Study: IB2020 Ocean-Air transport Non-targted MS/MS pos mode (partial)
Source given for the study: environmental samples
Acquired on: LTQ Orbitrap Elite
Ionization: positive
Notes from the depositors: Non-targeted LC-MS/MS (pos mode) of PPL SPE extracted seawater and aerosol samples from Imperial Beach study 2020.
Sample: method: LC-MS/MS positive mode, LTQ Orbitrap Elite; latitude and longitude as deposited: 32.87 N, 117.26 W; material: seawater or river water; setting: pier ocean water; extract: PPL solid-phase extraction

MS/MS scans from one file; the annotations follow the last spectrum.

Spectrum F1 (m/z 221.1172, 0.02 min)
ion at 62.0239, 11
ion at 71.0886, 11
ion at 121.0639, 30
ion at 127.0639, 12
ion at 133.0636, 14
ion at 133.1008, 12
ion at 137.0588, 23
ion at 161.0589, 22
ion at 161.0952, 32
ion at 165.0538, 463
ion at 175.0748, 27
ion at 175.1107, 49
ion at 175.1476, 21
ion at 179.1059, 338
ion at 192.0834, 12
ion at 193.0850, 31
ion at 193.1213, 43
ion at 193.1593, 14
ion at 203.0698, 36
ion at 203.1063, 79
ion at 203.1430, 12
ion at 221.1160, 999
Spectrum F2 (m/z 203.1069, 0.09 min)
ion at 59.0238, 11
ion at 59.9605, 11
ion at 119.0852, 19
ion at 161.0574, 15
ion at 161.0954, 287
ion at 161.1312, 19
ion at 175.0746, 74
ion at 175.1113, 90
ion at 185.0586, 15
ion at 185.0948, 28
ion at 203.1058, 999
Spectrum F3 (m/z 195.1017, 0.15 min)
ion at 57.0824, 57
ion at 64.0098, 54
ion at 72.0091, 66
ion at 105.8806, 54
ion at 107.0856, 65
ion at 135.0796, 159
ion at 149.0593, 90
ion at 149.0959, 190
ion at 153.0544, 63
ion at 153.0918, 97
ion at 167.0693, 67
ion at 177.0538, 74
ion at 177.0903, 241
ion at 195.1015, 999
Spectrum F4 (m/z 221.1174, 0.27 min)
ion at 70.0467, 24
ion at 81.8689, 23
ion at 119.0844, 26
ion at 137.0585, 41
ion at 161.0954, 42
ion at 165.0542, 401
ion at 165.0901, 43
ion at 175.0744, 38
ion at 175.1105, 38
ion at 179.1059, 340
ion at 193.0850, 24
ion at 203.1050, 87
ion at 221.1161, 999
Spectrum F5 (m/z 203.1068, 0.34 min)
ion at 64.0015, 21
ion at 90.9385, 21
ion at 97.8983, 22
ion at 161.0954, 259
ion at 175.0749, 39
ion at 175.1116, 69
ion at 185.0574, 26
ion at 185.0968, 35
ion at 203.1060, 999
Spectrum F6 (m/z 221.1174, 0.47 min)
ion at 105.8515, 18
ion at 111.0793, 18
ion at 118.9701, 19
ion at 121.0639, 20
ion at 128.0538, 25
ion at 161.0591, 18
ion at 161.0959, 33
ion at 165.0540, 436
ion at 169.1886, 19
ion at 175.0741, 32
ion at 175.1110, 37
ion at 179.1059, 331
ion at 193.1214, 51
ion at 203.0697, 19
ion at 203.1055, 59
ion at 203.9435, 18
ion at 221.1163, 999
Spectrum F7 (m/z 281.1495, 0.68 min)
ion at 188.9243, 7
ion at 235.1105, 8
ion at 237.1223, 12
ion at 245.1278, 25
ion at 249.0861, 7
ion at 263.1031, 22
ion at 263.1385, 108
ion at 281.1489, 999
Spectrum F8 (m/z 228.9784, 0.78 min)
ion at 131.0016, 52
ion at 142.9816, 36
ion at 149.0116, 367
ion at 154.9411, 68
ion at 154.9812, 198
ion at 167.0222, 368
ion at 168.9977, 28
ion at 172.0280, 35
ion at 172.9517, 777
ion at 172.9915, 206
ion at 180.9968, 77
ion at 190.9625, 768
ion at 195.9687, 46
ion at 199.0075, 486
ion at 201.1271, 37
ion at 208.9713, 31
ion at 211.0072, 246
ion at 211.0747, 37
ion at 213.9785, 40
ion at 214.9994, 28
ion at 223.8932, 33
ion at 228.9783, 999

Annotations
F1 (221.1172): Ion formula C13H17O3+; adduct and structure open.
Peaks:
  221.1160 = C13H17O3+ precursor
  203.1063 = C13H15O2+ (loss of H2O)
  193.1213 = C12H17O2+ (loss of CO)
  193.0850 = C11H13O3+ (loss of C2H4)
  179.1059 = C11H15O2+ (loss of C2H2O)
  175.1107 = C12H15O+ (loss of CH2O2)
  175.0748 = C11H11O2+ (loss of C2H6O)
  165.0538 = C9H9O3+ (loss of C4H8)
  161.0952 = C11H13O+ (loss of C2H4O2)
  161.0589 = C10H9O2+ (loss of C3H8O)
  137.0588 = C8H9O2+ (loss of C5H8O)
  121.0639 = C8H9O+
F2 (203.1069): Ion formula C13H15O2+; adduct and structure open.
Peaks:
  203.1058 = C13H15O2+ precursor
  185.0948 = C13H13O+ (loss of H2O)
  175.1113 = C12H15O+ (loss of CO)
  175.0746 = C11H11O2+ (loss of C2H4)
  161.0954 = C11H13O+ (loss of C2H2O)
  119.0852 = C9H11+ (loss of C4H4O2)
F3 (195.1017): C11H15O3+; most likely C11H14O3 as [M+H]+. No structure assigned.
Peaks:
  195.1015 = C11H15O3+ precursor
  177.0903 = C11H13O2+ (loss of H2O)
  167.0693 = C9H11O3+ (loss of C2H4)
  153.0544 = C8H9O3+ (loss of C3H6)
  149.0959 = C10H13O+ (loss of CH2O2)
  149.0593 = C9H9O2+ (loss of C2H6O)
  135.0796 = C9H11O+ (loss of C2H4O2)
  107.0856 = C8H11+ (loss of C3H4O3)
F4 (221.1174): Ion formula C13H17O3+; adduct and structure open.
Peaks:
  221.1161 = C13H17O3+ precursor
  203.1050 = C13H15O2+ (loss of H2O)
  193.0850 = C11H13O3+ (loss of C2H4)
  179.1059 = C11H15O2+ (loss of C2H2O)
  175.1105 = C12H15O+ (loss of CH2O2)
  175.0744 = C11H11O2+ (loss of C2H6O)
  165.0901 = C10H13O2+ (loss of C3H4O)
  165.0542 = C9H9O3+ (loss of C4H8)
  161.0954 = C11H13O+ (loss of C2H4O2)
  137.0585 = C8H9O2+ (loss of C5H8O)
  119.0844 = C9H11+
F5 (203.1068): Ion formula C13H15O2+; adduct and structure open.
Peaks:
  203.1060 = C13H15O2+ precursor
  175.1116 = C12H15O+ (loss of CO)
  175.0749 = C11H11O2+ (loss of C2H4)
  161.0954 = C11H13O+ (loss of C2H2O)
F6 (221.1174): Ion formula C13H17O3+; adduct and structure open.
Peaks:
  221.1163 = C13H17O3+ precursor
  203.1055 = C13H15O2+ (loss of H2O)
  193.1214 = C12H17O2+ (loss of CO)
  179.1059 = C11H15O2+ (loss of C2H2O)
  175.1110 = C12H15O+ (loss of CH2O2)
  175.0741 = C11H11O2+ (loss of C2H6O)
  165.0540 = C9H9O3+ (loss of C4H8)
  161.0959 = C11H13O+ (loss of C2H4O2)
  161.0591 = C10H9O2+ (loss of C3H8O)
  121.0639 = C8H9O+
  111.0793 = C7H11O+
F7 (281.1495): Ion formula C14H21N2O4+; adduct and structure open.
Peaks:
  281.1489 = C14H21N2O4+ precursor
  263.1385 = C14H19N2O3+ (loss of H2O)
  245.1278 = C14H17N2O2+ (loss of 2 H2O)
  237.1223 = C12H17N2O3+ (loss of C2H4O)
Ranked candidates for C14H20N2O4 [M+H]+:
  8% NCCCC(NC(Cc1ccccc1)C(=O)O)C(=O)O
  8% 2,5-bis(propylamino)terephthalic acid, CCCNc1cc(C(=O)O)c(NCCC)cc1C(=O)O
  84% none of these
F8 (228.9784): No annotation.
